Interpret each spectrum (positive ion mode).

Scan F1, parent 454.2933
top, above 70% of base peak: [313.274 [C19H37O3+]]
high, 30-70%: [314.277]
mid, 10-30%: [282.277,283.295]
low, below 10%: [85.098,98.978,109.096,155.009,225.095,371.152]
Call: Fragments are those of a lysophosphatidylethanolamine. Mass fits LPE 16:0, C21H44NO7P, as [M+H]+. Retention time: 407 s.

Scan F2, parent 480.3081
top, above 70% of base peak: [339.289 [C21H39O3+]]
mid, 10-30%: [121.102 [C9H13+],123.115,308.298,340.297]
low, below 10%: [77.035,83.080,97.064 [C6H9O+],155.009,281.227 [C21H29+]]
Call: Composition C23H47NO7P+; not identified further. (p = 0.99). Retention time: 408 s.

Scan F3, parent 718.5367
top, above 70% of base peak: [184.074 [C5H15NO4P+],577.518 [C37H69O4+]]
high, 30-70%: [578.520]
mid, 10-30%: [139.030,185.075,205.089 [C15H11N+•],239.231,319.215 [C19H29NO3+•],399.194,419.185]
Call: Composition C39H77NO8P+; not identified further. (p = 0.99). Retention time: 435 s.

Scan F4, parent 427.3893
top, above 70% of base peak: [324.327 [C21H42NO+]]
high, 30-70%: [325.330]
low, below 10%: [82.101,109.099,155.966,253.239,309.277 [C20H37O2+],350.284,354.306,410.313]
Call: Ion C25H51N2O3+, likely [M+H]+ of C25H50N2O3; structure open. (p = 0.95). Retention time: 450 s.
Possible structures for C25H50N2O3 [M+H]+ (probability): carboxymethyl-dimethyl-[3-(octadecanoylamino)propyl]azanium, CCCCCCCCCCCCCCCCCC(=O)NCCC[N+](C)(C)CC(=O)[O-] (0.38) | CC(C)CCCCCCCCCCCCCCC(=O)NCCC[N+](C)(C)CC(=O)[O-] (0.06) | none of these (0.56)

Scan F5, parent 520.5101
top, above 70% of base peak: [264.268 [C18H34N+]]
mid, 10-30%: [107.084,124.938,135.114,135.137,167.143 [C11H19O+],261.186,270.315 [C18H40N+],282.278 [C18H36NO+],283.290]
Call: [M+H-H2O]+ of Cer 18:1;O2/16:0, C34H67NO3 (rule-based lipid annotation). Retention time: 471 s.

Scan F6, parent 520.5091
top, above 70% of base peak: [264.270 [C18H34N+]]
high, 30-70%: [252.265,270.319]
mid, 10-30%: [89.057,140.141,173.027,180.079,191.114,267.225,506.522]
Call: [M+H-H2O]+ of Cer 18:1;O2/16:0, C34H67NO3 (rule-based lipid annotation). Double-bond positions are not determined. Retention time: 503 s.

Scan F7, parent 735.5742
top, above 70% of base peak: [379.282]
mid, 10-30%: [184.073 [C9H12O4+•],380.286]
low, below 10%: [381.289]
Call: Composition C42H80NaO8+; not identified further. (p = 0.95). Retention time: 514 s.

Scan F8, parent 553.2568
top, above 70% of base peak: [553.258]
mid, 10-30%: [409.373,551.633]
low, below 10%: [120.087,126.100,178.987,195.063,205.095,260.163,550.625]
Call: Not annotated. Retention time: 520 s.

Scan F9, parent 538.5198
top, above 70% of base peak: [264.268 [C18H34N+]]
high, 30-70%: [265.271,282.280 [C18H36NO+],536.574]
mid, 10-30%: [252.268 [C17H34N+],253.267]
low, below 10%: [149.133 [C11H17+],283.284,284.297,520.520]
Call: Head-group and chain ions give ceramide: Cer 18:1;O2/16:0, C34H67NO3, [M+H]+. Retention time: 522 s.

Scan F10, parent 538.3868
top, above 70% of base peak: [397.367 [C25H49O3+],536.574]
high, 30-70%: [264.268 [C18H34N+],398.371]
mid, 10-30%: [98.985 [H4O4P+],155.013,282.280 [C18H36NO+],366.371 [C24H48NO+]]
low, below 10%: [124.013,535.327]
Call: Level 3: LPE 22:0 | C27H56NO7P | [M+H]+. Retention time: 535 s.

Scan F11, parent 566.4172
top, above 70% of base peak: [425.402]
high, 30-70%: [284.293 [C18H38NO+],426.404,427.403]
mid, 10-30%: [165.054 [C9H9O3+],216.061,313.272 [C19H37O3+],550.563,563.391,564.626]
Call: Level 3: LPE 24:0 | C29H60NO7P | [M+H]+. Retention time: 595 s.

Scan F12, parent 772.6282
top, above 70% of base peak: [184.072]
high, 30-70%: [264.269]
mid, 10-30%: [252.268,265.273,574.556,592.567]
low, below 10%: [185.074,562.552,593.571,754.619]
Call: No annotation. Retention time: 598 s.

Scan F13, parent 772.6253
top, above 70% of base peak: [184.072 [C5H15NO4P+]]
high, 30-70%: [264.270 [C18H34N+]]
mid, 10-30%: [265.272,574.554 [C38H72NO2+],592.563 [C38H74NO3+]]
low, below 10%: [252.269 [C17H34N+],328.317,562.553 [C37H72NO2+],575.557,576.573 [C38H74NO2+]]
Call: ether phosphatidylcholine; PC O-36:2; C44H86NO7P; [M+H]+. Retention time: 604 s.

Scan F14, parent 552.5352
top, above 70% of base peak: [264.268 [C18H34N+]]
high, 30-70%: [508.542 [C34H70NO+],550.628]
mid, 10-30%: [265.271,282.280 [C18H36NO+],509.551]
low, below 10%: [101.067,250.251,283.279,510.557]
Call: Fragments are those of a ceramide. Mass fits Cer 18:1;O2/17:0, C35H69NO3, as [M+H]+. Double-bond positions are not determined. Retention time: 637 s.

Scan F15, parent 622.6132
top, above 70% of base peak: [264.268 [C18H34N+]]
high, 30-70%: [282.279 [C18H36NO+]]
mid, 10-30%: [252.266,253.269,265.269,339.283,350.344 [C23H44NO+],508.544 [C34H70NO+],509.548,604.601 [C40H78NO2+]]
Call: Head-group and chain ions give ceramide: Cer 18:1;O2/22:0, C40H79NO3, [M+H]+. Retention time: 637 s.

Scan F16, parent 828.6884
top, above 70% of base peak: [184.072 [C9H12O4+•]]
high, 30-70%: [264.267 [C18H34N+],630.616 [C42H80NO2+]]
mid, 10-30%: [165.118,185.075,252.266,265.275,631.631,689.649,810.691]
Call: Level 3: PC O-40:2 | C48H94NO7P | [M+H]+. Retention time: 664 s.

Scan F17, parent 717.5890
top, above 70% of base peak: [184.073 [C5H15NO4P+]]
mid, 10-30%: [185.078,575.500,577.514]
low, below 10%: [47.038,243.155,452.134,576.506,578.530,715.583]
Call: sphingomyelin; SM 35:1;O2; C40H81N2O6P; [M+H]+. Retention time: 668 s.

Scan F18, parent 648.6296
top, above 70% of base peak: [264.267 [C18H34N+]]
high, 30-70%: [252.266,282.281]
mid, 10-30%: [95.083,101.067,133.104,239.176,262.250,265.272,537.427]
Call: Lipid: Cer 18:1;O2/24:1 (C42H81NO3, [M+H]+). Retention time: 699 s.

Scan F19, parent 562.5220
top, above 70% of base peak: [264.268 [C18H34N+]]
high, 30-70%: [265.272]
mid, 10-30%: [97.116,227.202,252.266,282.277 [C18H36NO+],352.393 [C24H50N+],516.443,544.498,560.587]
Call: ceramide; Cer 18:1;O2/18:2; C36H67NO3; [M+H]+. Retention time: 722 s.

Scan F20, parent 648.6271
top, above 70% of base peak: [264.269 [C18H34N+]]
high, 30-70%: [252.269 [C17H34N+],282.277,370.369 [C23H48NO2+]]
mid, 10-30%: [86.067,211.201,263.268,283.271,645.611,646.638]
Call: Cer 18:1;O2/24:1, C42H81NO3, [M+H]+; ceramide by its class-specific fragments. Retention time: 769 s.

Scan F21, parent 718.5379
top, above 70% of base peak: [184.073 [C5H15NO4P+],577.520 [C37H69O4+]]
high, 30-70%: [578.523 [C33H73NO4P+]]
mid, 10-30%: [110.118,145.105,265.257,341.368,482.542,605.550,716.685]
Call: Composition C39H77NO8P+; not identified further. (p = 1.00). Retention time: 781 s.

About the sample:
Species named by the depositors: Pseudomonas aeruginosa group
Mass spectrometer: maXis
Study design: Sputum samples from people with cystic fibrosis, healthy controls and a control group were grown in artificial media mimicking the CF lung at different pH values. The design tests how medium pH affects the metabolome of the resulting cultures. Raw sputum samples are also included.
Material: sputum culture in artificial CF medium
Health: cystic fibrosis
Setting: pH 8.5
Dataset: WinCF pH Experiments
Keywords: cystic fibrosis
Accession: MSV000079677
